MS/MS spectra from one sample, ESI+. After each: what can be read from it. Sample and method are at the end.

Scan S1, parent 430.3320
81.0735 <77> 91.0557 <50> 95.0860 <87>[C7H11+] 96.0730 <59> 97.0664 <72> 97.1021 <133> 105.0695 <93>[C8H9+] 115.0983 <49> 120.0804 <999>[C8H10N+] 121.0803 <79> 122.0694 <49> 131.0875 <66> 145.0853 <50>[C7H13O3+] 149.0948 <73> 151.0756 <105>[C9H11O2+] 163.1411 <67> 166.0368 <52> 166.0868 <854>[C9H12NO2+] 167.0684 <83> 167.0844 <66>[C13H11+] 172.0921 <49> 196.9769 <60> 273.2573 <63>[C20H33+] 342.2282 <102> 385.3407 <56> 411.3088 <60> 428.3535 <113> 430.3295 <205>[precursor]
Annotation?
The ion is C27H44NO3+. Estimated probability 0.99. RT 6.3 min.

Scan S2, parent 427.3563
93.0699 <107>[C7H9+] 95.0847 <200>[C7H11+] 109.1020 <214> 119.0848 <152>[C9H11+] 121.1007 <249>[C9H13+] 133.1000 <178>[C10H13+] 135.1155 <151> 149.1342 <178> 151.0741 <122>[C9H11O2+] 161.1331 <301>[C12H17+] 163.1472 <189>[C12H19+] 175.1476 <239>[C13H19+] 177.1620 <129> 179.1417 <132> 189.1641 <340>[C14H21+] 191.1061 <170>[C12H15O2+] 191.1779 <163> 201.1638 <133>[C15H21+] 203.1786 <228>[C15H23+] 207.1730 <106> 215.1781 <107>[C16H23+] 219.1731 <216>[C15H23O+] 233.1894 <185>[C16H25O+] 247.2036 <133> 391.3329 <107> 409.3470 <999>[C29H45O+ loss of H2O] 410.3486 <226> 427.3572 <629>[precursor]
Identity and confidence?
The ion is C29H47O2+. Estimated probability 1.00. RT 6.5 min.

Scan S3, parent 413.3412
81.0695 <83>[C6H9+] 95.0878 <64> 97.0671 <69> 109.1015 <127>[C8H13+] 110.1022 <76> 119.0839 <207> 123.1164 <93>[C9H15+] 133.0966 <74> 137.0934 <90> 143.0855 <77>[C11H11+] 145.1077 <78> 147.1191 <68> 149.0918 <70> 163.1468 <155> 171.1185 <71> 177.1607 <65> 187.1129 <61> 203.1802 <93> 217.1633 <68> 231.1786 <62> 287.2410 <88> 297.2579 <81>[C22H33+] 377.3273 <102> 393.3472 <82> 395.3297 <999>[C28H43O+ loss of H2O] 396.3341 <211> 411.3617 <188> 413.3426 <115>[precursor]
What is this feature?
The ion is C28H45O2+. Estimated probability 0.97. RT 6.3 min.
Candidates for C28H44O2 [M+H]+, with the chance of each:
  1alpha-hydroxyvitamin D2, C=C1C(=CC=C2CCCC3(C)C2CCC3C(C)C=CC(C)C(C)C)CC(O)CC1O 0.47
  zymosterol intermediate 1b, CC(C)=CCCC(C)C1CCC2C3=C(CCC21C)C1(C)CCC(O)C(C=O)C1CC3 0.15
  Parguesterol A, C=C(CCC(C)C1CCC2C3C(C=O)=C4CC(O)CCC4(C)C3CCC12C)C(C)C 0.05
  not listed 0.33

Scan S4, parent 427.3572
81.0702 <116>[C6H9+] 95.0850 <222>[C7H11+] 109.1013 <264>[C8H13+] 119.0848 <249>[C9H11+] 121.1022 <228> 123.1160 <125>[C9H15+] 133.1011 <326>[C10H13+] 145.1003 <160>[C11H13+] 147.1165 <224>[C11H15+] 149.1327 <164>[C11H17+] 151.0755 <187>[C9H11O2+] 161.1321 <352>[C12H17+] 163.1466 <193> 175.1464 <251> 177.1628 <180>[C13H21+] 187.1494 <160> 189.1629 <394>[C14H21+] 191.1063 <169>[C12H15O2+] 201.1637 <146>[C15H21+] 203.1773 <165> 215.1793 <124>[C16H23+] 229.1944 <155>[C17H25+] 233.1911 <152> 247.2062 <164>[C17H27O+] 391.3350 <143>[C29H43+ loss of 2 H2O] 409.3457 <999>[C29H45O+ loss of H2O] 410.3499 <265> 427.3564 <924>[precursor]
What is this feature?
The ion is C29H47O2+. Estimated probability 1.00. RT 6.5 min.

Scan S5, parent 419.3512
83.0858 <31> 95.0845 <33> 109.0651 <46>[C7H9O+] 109.1006 <21> 120.0813 <21> 121.0645 <42>[C8H9O+] 136.0531 <71> 137.0596 <999>[C8H9O2+] 138.0653 <163> 149.0946 <40> 150.0667 <34> 151.0765 <47> 163.0750 <171>[C10H11O2+] 177.0909 <849>[C11H13O2+] 178.0941 <85> 191.1064 <306>[C12H15O2+] 192.1086 <33> 205.1229 <23> 400.3306 <79> 401.3405 <95>[C27H45O2+ loss of H2O] 419.3481 <207>[precursor]
Best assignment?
The ion is C27H47O3+. Estimated probability 1.00. RT 6.4 min.

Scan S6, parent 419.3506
81.0714 <34> 95.0850 <21> 109.0633 <36> 121.0650 <62>[C8H9O+] 136.0526 <107>[C8H8O2+•] 137.0593 <999>[C8H9O2+] 138.0653 <167> 149.0597 <22> 149.0952 <51>[C10H13O+] 150.0675 <48> 151.0745 <23> 162.0666 <27> 163.0755 <117>[C10H11O2+] 177.0904 <703>[C11H13O2+] 178.0921 <70> 191.1062 <202>[C12H15O2+] 192.1104 <32> 400.3321 <98> 401.3393 <87>[C27H45O2+ loss of H2O] 419.3477 <241>[precursor]
What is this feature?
The ion is C27H47O3+. Estimated probability 1.00. RT 6.4 min.

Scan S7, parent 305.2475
79.0546 <95>[C6H7+] 81.0700 <316>[C6H9+] 93.0704 <154>[C7H9+] 95.0849 <191>[C7H11+] 97.0994 <59> 107.0835 <115> 109.1016 <214>[C8H13+] 121.1009 <291>[C9H13+] 123.1163 <144>[C9H15+] 135.1166 <191>[C10H15+] 137.1323 <104>[C10H17+] 141.0673 <64> 149.0973 <85> 149.1310 <153> 151.1455 <57> 163.1483 <150>[C12H19+] 173.1339 <106> 177.1270 <62>[C12H17O+] 177.1635 <189>[C13H21+] 195.1379 <153>[C12H19O2+] 209.1511 <161> 221.1520 <57> 223.1657 <157> 235.1682 <101>[C15H23O2+ loss of C5H10] 245.2228 <72> 269.2267 <78>[C20H29+ loss of 2 H2O] 287.2353 <127> 305.2475 <999>[precursor]
What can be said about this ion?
The ion is C20H33O2+. Estimated probability 0.99. RT 6.1 min.

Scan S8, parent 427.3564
81.0695 <102>[C6H9+] 95.0866 <84> 107.0857 <76>[C8H11+] 109.1009 <101>[C8H13+] 119.0834 <125> 121.1009 <190>[C9H13+] 135.1160 <95>[C10H15+] 147.1158 <92>[C11H15+] 149.1320 <90>[C11H17+] 151.0744 <171>[C9H11O2+] 159.1162 <74>[C12H15+] 161.1333 <102> 163.1099 <73> 175.1496 <86> 177.1639 <92>[C13H21+] 189.1635 <85>[C14H21+] 191.1078 <114> 191.1782 <103>[C14H23+] 201.1658 <75> 203.1779 <86> 219.1730 <98>[C15H23O+] 313.2497 <97> 391.3371 <182> 409.3461 <999>[C29H45O+ loss of H2O] 410.3497 <175> 425.3017 <74> 425.3720 <103> 427.3571 <611>[precursor]
What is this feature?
The ion is C29H47O2+. Estimated probability 0.99. RT 6.5 min.

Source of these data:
Organism or sample type: Homo sapiens
MS platform: maXis
Run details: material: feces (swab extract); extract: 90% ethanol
Study: AMG 500 09202016
Keywords: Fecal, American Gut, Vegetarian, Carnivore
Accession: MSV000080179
